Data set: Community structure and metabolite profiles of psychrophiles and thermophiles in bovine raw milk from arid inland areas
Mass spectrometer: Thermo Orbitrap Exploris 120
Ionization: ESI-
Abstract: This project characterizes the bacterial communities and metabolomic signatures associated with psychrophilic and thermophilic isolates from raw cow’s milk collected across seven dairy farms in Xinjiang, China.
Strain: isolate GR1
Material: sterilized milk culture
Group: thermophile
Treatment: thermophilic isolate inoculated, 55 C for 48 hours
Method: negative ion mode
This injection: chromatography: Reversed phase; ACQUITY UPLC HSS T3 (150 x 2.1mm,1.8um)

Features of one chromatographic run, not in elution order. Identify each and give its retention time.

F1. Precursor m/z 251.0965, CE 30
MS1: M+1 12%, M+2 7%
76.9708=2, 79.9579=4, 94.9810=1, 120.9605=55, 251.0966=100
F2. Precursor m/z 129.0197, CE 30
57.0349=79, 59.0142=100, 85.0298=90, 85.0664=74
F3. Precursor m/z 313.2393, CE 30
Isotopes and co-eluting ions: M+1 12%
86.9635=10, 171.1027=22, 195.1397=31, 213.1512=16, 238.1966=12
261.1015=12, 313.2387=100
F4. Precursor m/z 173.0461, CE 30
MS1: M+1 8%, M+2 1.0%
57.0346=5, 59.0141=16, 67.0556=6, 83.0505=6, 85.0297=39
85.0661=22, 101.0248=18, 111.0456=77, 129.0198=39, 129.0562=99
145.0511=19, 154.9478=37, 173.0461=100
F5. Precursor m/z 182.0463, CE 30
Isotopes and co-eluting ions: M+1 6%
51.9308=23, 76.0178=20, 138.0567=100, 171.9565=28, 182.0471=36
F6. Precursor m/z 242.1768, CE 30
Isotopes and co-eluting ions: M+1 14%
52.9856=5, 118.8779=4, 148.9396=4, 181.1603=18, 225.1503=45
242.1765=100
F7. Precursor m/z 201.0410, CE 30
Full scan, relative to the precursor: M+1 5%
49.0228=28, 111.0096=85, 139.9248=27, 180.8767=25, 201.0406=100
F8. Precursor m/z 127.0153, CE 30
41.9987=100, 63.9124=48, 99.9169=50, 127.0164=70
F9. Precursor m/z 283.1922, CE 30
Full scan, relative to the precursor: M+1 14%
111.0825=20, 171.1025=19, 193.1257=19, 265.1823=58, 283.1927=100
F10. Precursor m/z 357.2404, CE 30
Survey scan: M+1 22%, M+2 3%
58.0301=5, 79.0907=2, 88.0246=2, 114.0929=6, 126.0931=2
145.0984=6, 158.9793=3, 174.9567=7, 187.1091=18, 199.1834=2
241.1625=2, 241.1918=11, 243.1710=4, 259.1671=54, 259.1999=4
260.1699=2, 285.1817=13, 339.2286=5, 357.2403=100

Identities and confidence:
F1 (251.0965): C10H19O5S-; most likely C10H20O5S as [M-H]-. No structure assigned. Class: Organic sulfonic acids and derivatives. Estimated probability 0.99. Eluted at 271 s.
Fragment ions: 120.9605: C2HO4S-; 251.0966: C10H19O5S- precursor
Structure candidates for C10H20O5S [M-H]-, most likely first: 2-octoxy-2-oxoethanesulfonic acid, CCCCCCCCOC(=O)CS(=O)(=O)O, p=0.47; 2-(6-methylheptoxy)-2-oxoethanesulfonic acid, CC(C)CCCCCOC(=O)CS(=O)(=O)O, p=0.06; CCCCC(CC)COC(=O)CS(=O)(=O)O (in silico), p=0.05; none of these, p=0.42
F2 (129.0197): C5H5O4-; most likely C5H6O4 as [M-H]-. No structure assigned. Eluted at 140 s.
Fragment ions: 57.0349: C3H5O-; 59.0142: C2H3O2-; 85.0298: C4H5O2-
Structure candidates for C5H6O4 [M-H]-, most likely first: Itaconic acid, C=C(CC(=O)O)C(=O)O, p=0.12; Acetylpyruvic acid, CC(=O)CC(=O)C(=O)O, p=0.09; 3-hydroxy-3-methyloxolane-2,5-dione, CC1(O)CC(=O)OC1=O, p=0.04; O=C1CCC(C(=O)O)O1, p=0.04; none of these, p=0.71
F3 (313.2393): Composition C18H33O4-; not identified further. Eluted at 292 s.
Fragment ions: 171.1027: C9H15O3-; 195.1397: C12H19O2-; 313.2387: C18H33O4- precursor
F4 (173.0461): Composition C7H9O5-; not identified further. Eluted at 166 s.
Fragment ions: 57.0346: C3H5O-; 59.0141: C2H3O2-; 67.0556: C5H7-; 83.0505: C5H7O-; 85.0297: C4H5O2-; 85.0661: C5H9O-; 101.0248: C4H5O3-; 111.0456: C6H7O2-; 129.0198: C5H5O4-; 129.0562: C6H9O3-; 145.0511: C6H9O4-; 173.0461: C7H9O5- precursor
F5 (182.0463): C8H8NO4-; most likely C8H9NO4 as [M-H]-. No structure assigned. Eluted at 142 s.
Fragment ions: 138.0567: C7H8NO2-; 182.0471: C8H8NO4- precursor
Structure candidates for C8H9NO4 [M-H]-, most likely first: Dihydroxyphenylglycine, NC(C(=O)O)c1cc(O)cc(O)c1, p=0.30; none of these, p=0.70
F6 (242.1768): Composition C13H24NO3-; not identified further. Estimated probability 0.95. Eluted at 253 s.
Fragment ions: 181.1603: C12H21O-; 225.1503: C13H21O3-; 242.1765: C13H24NO3- precursor
Structure candidates for C13H25NO3 [M-H]-, most likely first: Val-C8:0, CCCCCCCC(=O)NC(C(=O)O)C(C)C, p=0.14; 2-amino-4-oxotridecanoic acid, CCCCCCCCCC(=O)CC(N)C(=O)O, p=0.05; N-Undecanoylglycine, CCCCCCCCCCC(=O)NCC(=O)O, p=0.04; none of these, p=0.77
F7 (201.0410): Composition C8H9O6-; not identified further. Estimated probability 0.94. Eluted at 190 s.
Fragment ions: 111.0096: C5H3O3-; 201.0406: C8H9O6- precursor
Structure candidates for C8H10O6 [M-H]-, most likely first: 6,9-dihydroxy-2,3,6,9-tetrahydro-1,4-dioxecine-5,10-dione, O=C1OCCOC(=O)C(O)C=CC1O, p=0.28; Ethyl aconitate, CCOC(=O)C=C(CC(=O)O)C(=O)O, p=0.05; 2-(1,2-dihydroxypropyl)-1,3-dioxepine-4,7-dione, CC(O)C(O)C1OC(=O)C=CC(=O)O1, p=0.04; 2-[2-(2-ethoxy-2-oxoethyl)-3-oxooxiran-2-yl]acetic acid, CCOC(=O)CC1(CC(=O)O)OC1=O, p=0.04; none of these, p=0.59
F8 (127.0153): Composition C4H3N2O3-; not identified further. Estimated probability 0.98. Eluted at 208 s.
Fragment ions: 41.9987: CNO-; 127.0164: C4H3N2O3- precursor
Structure candidates for C4H4N2O3 [M-H]-, most likely first: Barbituric acid, O=C1CC(=O)NC(=O)N1, p=0.30; 5-hydroxy-2-oxo-1,3-dihydroimidazole-4-carbaldehyde, O=Cc1[nH]c(=O)[nH]c1O, p=0.12; 5-Hydroxyuracil, Oc1ncc(O)c(O)n1, p=0.03; none of these, p=0.55
F9 (283.1922): Composition C16H27O4-; not identified further. Estimated probability 1.00. Eluted at 274 s.
Fragment ions: 111.0825: C7H11O-; 171.1025: C9H15O3-; 265.1823: C16H25O3-; 283.1927: C16H27O4- precursor
F10 (357.2404): C18H33N2O5-; most likely C18H34N2O5 as [M-H]-. No structure assigned. Eluted at 240 s.
Fragment ions: 58.0301: C2H4NO-; 114.0929: C6H12NO-; 126.0931: C7H12NO-; 145.0984: C6H13N2O2-; 187.1091: C8H15N2O3-; 241.1918: C13H25N2O2-; 243.1710: C12H23N2O3-; 259.1671: C12H23N2O4-; 285.1817: C14H25N2O4-; 339.2286: C18H31N2O4-; 357.2403: C18H33N2O5- precursor
